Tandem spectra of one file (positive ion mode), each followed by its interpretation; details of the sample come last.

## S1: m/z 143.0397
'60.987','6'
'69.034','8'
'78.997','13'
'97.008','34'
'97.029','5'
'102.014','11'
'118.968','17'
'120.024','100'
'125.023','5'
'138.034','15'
Not annotated. Retention 3.7 min.

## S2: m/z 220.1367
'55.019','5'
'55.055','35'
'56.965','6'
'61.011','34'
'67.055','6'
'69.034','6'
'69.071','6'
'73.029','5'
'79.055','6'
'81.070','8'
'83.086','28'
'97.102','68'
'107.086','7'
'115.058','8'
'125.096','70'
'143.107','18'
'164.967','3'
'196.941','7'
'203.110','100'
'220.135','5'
The ion is C10H22NO2S+. Estimated probability 0.96. Retention 3.7 min.
Annotated peaks: 220.135 C10H22NO2S+ precursor; 203.110 C10H19O2S+ loss of NH3; 143.107 C8H15O2+ loss of C2H7NS; 125.096 C8H13O+ loss of C2H9NOS; 115.058 C6H11S+; 107.086 C8H11+; 97.102 C7H13+; 83.086 C6H11+; 81.070 C6H9+; 79.055 C6H7+; 73.029 C3H5O2+; 69.071 C5H9+; 69.034 C4H5O+; 67.055 C5H7+; 61.011 C2H5S+; 55.055 C4H7+; 55.019 C3H3O+

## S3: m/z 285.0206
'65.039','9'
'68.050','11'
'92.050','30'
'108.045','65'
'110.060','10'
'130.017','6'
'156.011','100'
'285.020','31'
[M+H]+ of Sulfachloropyridazine (C10H9ClN4O2S); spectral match. Nc1ccc(S(=O)(=O)Nc2ccc(Cl)nn2)cc1. (Benzenoids > Benzene and substituted derivatives). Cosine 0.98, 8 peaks. Retention 3.5 min.
Annotated peaks: 285.020 C10H10ClN4O2S+ precursor; 156.011 C6H6NO2S+; 130.017 C4H5ClN3+; 110.060 C6H8NO+; 108.045 C6H6NO+; 92.050 C6H6N+; 68.050 C4H6N+; 65.039 C5H5+

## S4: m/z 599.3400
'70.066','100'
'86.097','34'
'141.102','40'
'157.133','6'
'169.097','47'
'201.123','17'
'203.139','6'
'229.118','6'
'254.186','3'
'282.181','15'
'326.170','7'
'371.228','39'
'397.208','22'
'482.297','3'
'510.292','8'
Ion C27H47N6O9+, likely [M+H]+ of C27H46N6O9; structure open. Likely class: Polypeptides. Estimated probability 0.99. Retention 3.4 min.
Annotated peaks: 510.292 C24H40N5O7+ loss of C3H7NO2; 397.208 C18H29N4O6+; 229.118 C10H17N2O4+; 203.139 C9H19N2O3+; 201.123 C9H17N2O3+; 169.097 C8H13N2O2+; 157.133 C8H17N2O+; 141.102 C7H13N2O+; 86.097 C5H12N+; 70.066 C4H8N+

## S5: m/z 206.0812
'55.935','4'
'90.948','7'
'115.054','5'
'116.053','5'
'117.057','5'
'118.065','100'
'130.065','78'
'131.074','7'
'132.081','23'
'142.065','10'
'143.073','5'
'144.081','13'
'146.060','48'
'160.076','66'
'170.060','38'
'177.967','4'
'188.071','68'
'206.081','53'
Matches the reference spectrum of Indolelactic acid. Formula C11H11NO3, ion [M+H]+, structure O=C(O)C(O)Cc1c[nH]c2ccccc12. (Organoheterocyclic compounds / Indoles and derivatives). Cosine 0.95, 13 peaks. Retention 3.4 min.
Annotated peaks: 206.081 C11H12NO3+ precursor; 188.071 C11H10NO2+ loss of H2O; 170.060 C11H8NO+ loss of 2 H2O; 160.076 C10H10NO+ loss of CH2O2; 146.060 C9H8NO+ loss of C2H4O2; 144.081 C10H10N+ loss of CH2O3; 142.065 C10H8N+ loss of CH2O2 + H2O; 132.081 C9H10N+ loss of C2H2O3; 130.065 C9H8N+ indolylmethyl (quinolinium); 118.065 C8H8N+ loss of C3H4O3; 115.054 C9H7+ loss of C2H5NO3

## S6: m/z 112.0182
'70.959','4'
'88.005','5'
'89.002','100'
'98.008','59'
Unknown. Retention 3.6 min.

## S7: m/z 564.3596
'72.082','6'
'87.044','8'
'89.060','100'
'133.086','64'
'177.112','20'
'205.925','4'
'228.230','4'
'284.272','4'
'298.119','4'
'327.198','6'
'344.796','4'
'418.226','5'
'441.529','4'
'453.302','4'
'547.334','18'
Best structure, with high confidence: dodecaethylene glycol, OCCOCCOCCOCCOCCOCCOCCOCCOCCOCCOCCOCCO (C24H50O13, [M+NH4]+). Likely class: Organooxygen compounds. Estimated probability 0.95. Retention 3.5 min.
Annotated peaks: 547.334 C24H51O13+ loss of NH3; 177.112 C8H17O4+; 133.086 C6H13O3+; 89.060 C4H9O2+; 87.044 C4H7O2+
Possible structures for C24H50O13 [M+NH4]+ (probability): 0.95 dodecaethylene glycol, OCCOCCOCCOCCOCCOCCOCCOCCOCCOCCOCCOCCO; 0.05 not listed

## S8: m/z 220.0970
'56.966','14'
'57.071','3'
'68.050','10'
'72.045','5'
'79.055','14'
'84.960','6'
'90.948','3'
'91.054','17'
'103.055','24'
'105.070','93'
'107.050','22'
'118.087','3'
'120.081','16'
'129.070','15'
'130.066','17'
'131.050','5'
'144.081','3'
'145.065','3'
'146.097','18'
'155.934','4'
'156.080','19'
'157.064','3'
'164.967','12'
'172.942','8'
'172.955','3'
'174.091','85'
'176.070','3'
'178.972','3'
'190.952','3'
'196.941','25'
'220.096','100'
The ion is C12H14NO3+. Likely class: Carboxylic acids and derivatives. Estimated probability 0.99. Retention 3.5 min.
Annotated peaks: 220.096 C12H14NO3+ precursor; 174.091 C11H12NO+ loss of CH2O2; 156.080 C11H10N+ loss of CH2O2 + H2O; 146.097 C10H12N+ loss of C2H2O3; 131.050 C9H7O+ loss of C3H7NO2; 130.066 C9H8N+ loss of C3H6O3; 129.070 C10H9+ loss of C2H5NO3; 120.081 C8H10N+; 107.050 C7H7O+; 105.070 C8H9+; 103.055 C8H7+; 91.054 C7H7+; 79.055 C6H7+; 72.045 C3H6NO+; 68.050 C4H6N+

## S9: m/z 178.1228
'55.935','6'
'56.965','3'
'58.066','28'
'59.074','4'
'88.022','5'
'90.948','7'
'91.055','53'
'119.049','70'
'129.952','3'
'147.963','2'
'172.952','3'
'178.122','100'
The ion is C11H16NO+. Estimated probability 1.00. Retention 4.0 min.
Annotated peaks: 178.122 C11H16NO+ precursor; 119.049 C8H7O+ loss of C3H9N; 91.055 C7H7+ loss of C4H9NO; 58.066 C3H8N+
Possible structures for C11H16NO [M]+ (probability): 0.34 (3-formylphenyl)methyl-trimethylazanium, C[N+](C)(C)Cc1cccc(C=O)c1; 0.27 (2-formylphenyl)methyl-trimethylazanium, C[N+](C)(C)Cc1ccccc1C=O; 0.16 trimethyl(phenacyl)azanium, C[N+](C)(C)CC(=O)c1ccccc1; 0.04 (4-formylphenyl)methyl-trimethylazanium, C[N+](C)(C)Cc1ccc(C=O)cc1; 0.19 not listed

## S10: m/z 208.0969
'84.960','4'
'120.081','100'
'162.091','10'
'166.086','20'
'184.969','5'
Neutral formula C11H13NO3 ([M+H]+); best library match N-acetylphenylalanine, SMILES c1(CC(NC(C)=O)C(=O)O)ccccc1. Retention 3.3 min.
Annotated peaks: 166.086 C9H12NO2+ loss of C2H2O; 162.091 C10H12NO+ loss of CH2O2; 120.081 C8H10N+ phenylalanine immonium

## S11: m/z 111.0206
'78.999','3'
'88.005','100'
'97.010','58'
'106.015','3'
No annotation. Retention 3.5 min.

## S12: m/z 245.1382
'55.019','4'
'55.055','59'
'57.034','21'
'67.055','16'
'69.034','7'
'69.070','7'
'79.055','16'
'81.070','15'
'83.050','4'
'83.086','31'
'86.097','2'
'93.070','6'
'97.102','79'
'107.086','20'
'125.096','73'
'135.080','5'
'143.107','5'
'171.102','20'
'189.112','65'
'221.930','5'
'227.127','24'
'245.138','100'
The ion is C12H21O5+. Estimated probability 1.00. Retention 3.7 min.
Annotated peaks: 245.138 C12H21O5+ precursor; 227.127 C12H19O4+ loss of H2O; 189.112 C9H17O4+ loss of C3H4O; 171.102 C9H15O3+ loss of C3H6O2; 143.107 C8H15O2+; 135.080 C9H11O+; 125.096 C8H13O+; 107.086 C8H11+; 97.102 C7H13+; 93.070 C7H9+; 83.086 C6H11+; 83.050 C5H7O+; 81.070 C6H9+; 79.055 C6H7+; 69.070 C5H9+; 69.034 C4H5O+; 67.055 C5H7+; 57.034 C3H5O+; 55.055 C4H7+; 55.019 C3H3O+

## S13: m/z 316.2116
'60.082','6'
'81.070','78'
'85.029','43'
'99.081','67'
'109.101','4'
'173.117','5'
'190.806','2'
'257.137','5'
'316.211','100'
[M+H]+ of CAR 9:1;O, C16H29NO5 (rule-based lipid annotation). Retention 3.4 min.
Annotated peaks: 316.211 C16H30NO5+ precursor; 109.101 C8H13+; 99.081 C6H11O+; 85.029 C4H5O2+; 81.070 C6H9+; 60.082 C3H10N+

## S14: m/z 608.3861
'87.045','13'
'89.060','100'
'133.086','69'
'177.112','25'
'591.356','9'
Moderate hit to HO-PEG13-OH, OCCOCCOCCOCCOCCOCCOCCOCCOCCOCCOCCOCCOCCO; C26H54O14 as [M+NH4]+. The formula is firmer than the structure. Retention 3.6 min.
Annotated peaks: 177.112 C8H17O4+; 133.086 C6H13O3+; 89.060 C4H9O2+; 87.045 C4H7O2+

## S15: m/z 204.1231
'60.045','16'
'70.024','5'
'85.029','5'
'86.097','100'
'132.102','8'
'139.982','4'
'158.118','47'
The ion is C9H18NO4+. Estimated probability 1.00. Retention 3.1 min.
Annotated peaks: 158.118 C8H16NO2+ loss of CH2O2; 132.102 C6H14NO2+ loss of C3H4O2; 86.097 C5H12N+; 85.029 C4H5O2+; 60.045 C2H6NO+

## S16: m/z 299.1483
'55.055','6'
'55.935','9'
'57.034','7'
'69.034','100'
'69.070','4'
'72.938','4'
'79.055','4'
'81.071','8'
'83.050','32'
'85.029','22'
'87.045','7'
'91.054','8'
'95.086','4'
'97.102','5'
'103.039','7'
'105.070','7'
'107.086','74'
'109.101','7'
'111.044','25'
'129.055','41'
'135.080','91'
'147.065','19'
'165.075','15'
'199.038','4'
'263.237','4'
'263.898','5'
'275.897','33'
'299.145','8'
Ion C15H23O6+, likely [M+H]+ of C15H22O6; structure open. Estimated probability 0.96. Retention 3.6 min.
Annotated peaks: 147.065 C6H11O4+; 135.080 C9H11O+; 129.055 C6H9O3+; 111.044 C6H7O2+; 109.101 C8H13+; 107.086 C8H11+; 105.070 C8H9+; 103.039 C4H7O3+; 97.102 C7H13+; 95.086 C7H11+; 91.054 C7H7+; 87.045 C4H7O2+; 85.029 C4H5O2+; 83.050 C5H7O+; 81.071 C6H9+; 79.055 C6H7+; 69.034 C4H5O+; 57.034 C3H5O+; 55.055 C4H7+
Possible structures for C15H22O6 [M+H]+ (probability): 0.14 Cc1ccc(C2OCC(O)C(C(O)C(O)CO)O2)cc1C; 0.11 Cc1ccc(C2OC(CO)C(O)C(C(O)CO)O2)cc1C; 0.05 Cc1ccc(C2OCC(O)C(C(O)C(O)CO)O2)c(C)c1; 0.70 not listed

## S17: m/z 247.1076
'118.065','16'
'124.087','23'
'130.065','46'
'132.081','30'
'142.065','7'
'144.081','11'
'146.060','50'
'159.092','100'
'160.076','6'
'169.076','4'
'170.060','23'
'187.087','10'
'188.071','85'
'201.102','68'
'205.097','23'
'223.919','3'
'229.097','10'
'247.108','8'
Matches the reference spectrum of N-Acetyltryptophan. Formula C13H14N2O3, ion [M+H]+, structure c12ccccc1[nH]cc2CC(NC(C)=O)C(=O)O. Class: Organic acids and derivatives / Carboxylic acids and derivatives. Retention 3.5 min.
Annotated peaks: 247.108 C13H15N2O3+ precursor; 229.097 C13H13N2O2+ loss of H2O; 205.097 C11H13N2O2+ loss of C2H2O; 201.102 C12H13N2O+ loss of CH2O2; 188.071 C11H10NO2+ loss of C2H5NO; 187.087 C11H11N2O+ loss of C2H4O2; 170.060 C11H8NO+ loss of C2H7NO2; 169.076 C11H9N2+ loss of C2H6O3; 160.076 C10H10NO+ loss of C3H5NO2; 159.092 C10H11N2+ tryptophan immonium; 146.060 C9H8NO+; 144.081 C10H10N+; 142.065 C10H8N+; 132.081 C9H10N+; 130.065 C9H8N+ indolylmethyl (quinolinium); 118.065 C8H8N+

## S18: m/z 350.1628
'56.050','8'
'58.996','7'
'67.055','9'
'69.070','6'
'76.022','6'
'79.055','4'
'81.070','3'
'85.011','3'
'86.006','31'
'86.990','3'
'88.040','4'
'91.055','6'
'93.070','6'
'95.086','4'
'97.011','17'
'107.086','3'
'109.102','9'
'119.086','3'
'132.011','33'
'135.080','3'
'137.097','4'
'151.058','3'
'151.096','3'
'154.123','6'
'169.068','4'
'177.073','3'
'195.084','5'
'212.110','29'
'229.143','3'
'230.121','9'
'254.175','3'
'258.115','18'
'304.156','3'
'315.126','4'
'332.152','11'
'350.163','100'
Ion C15H28NO6S+, likely [M+H]+ of C15H27NO6S; structure open. Estimated probability 0.91. Retention 3.3 min.
Annotated peaks: 350.163 C15H28NO6S+ precursor; 315.126 C15H23O5S+ loss of H2O + NH3; 258.115 C12H20NO3S+ loss of C3H8O3; 254.175 C14H24NO3+ loss of CH4O3S; 230.121 C11H20NO2S+; 212.110 C11H18NOS+; 177.073 C11H13S+; 169.068 C9H13OS+; 154.123 C9H16NO+; 151.096 C6H15O4+; 151.058 C9H11S+; 137.097 C9H13O+; 135.080 C9H11O+; 132.011 C4H6NO2S+; 119.086 C9H11+; 109.102 C8H13+; 107.086 C8H11+; 97.011 C5H5S+; 95.086 C7H11+; 93.070 C7H9+; 91.055 C7H7+; 88.040 C3H6NO2+; 86.990 C3H3OS+; 86.006 C3H4NS+; 85.011 C4H5S+; 81.070 C6H9+; 79.055 C6H7+; 76.022 C2H6NS+; 69.070 C5H9+; 67.055 C5H7+; 58.996 C2H3S+; 56.050 C3H6N+
Possible structures for C15H27NO6S [M+H]+ (probability): 0.22 O=C(CCCCCCCC1NC(C(=O)O)CS1)OCC(O)CO (in silico); 0.78 not listed

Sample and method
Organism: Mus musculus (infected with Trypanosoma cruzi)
Acquired on: Q Exactive
Sample: latitude and longitude as deposited: 35.19 N, 97.44 W; health: acute Chagas disease; treatment: benznidazole; material: blood plasma; method: polar C18, positive mode, Q Exactive; extract: methanol (100%)
Data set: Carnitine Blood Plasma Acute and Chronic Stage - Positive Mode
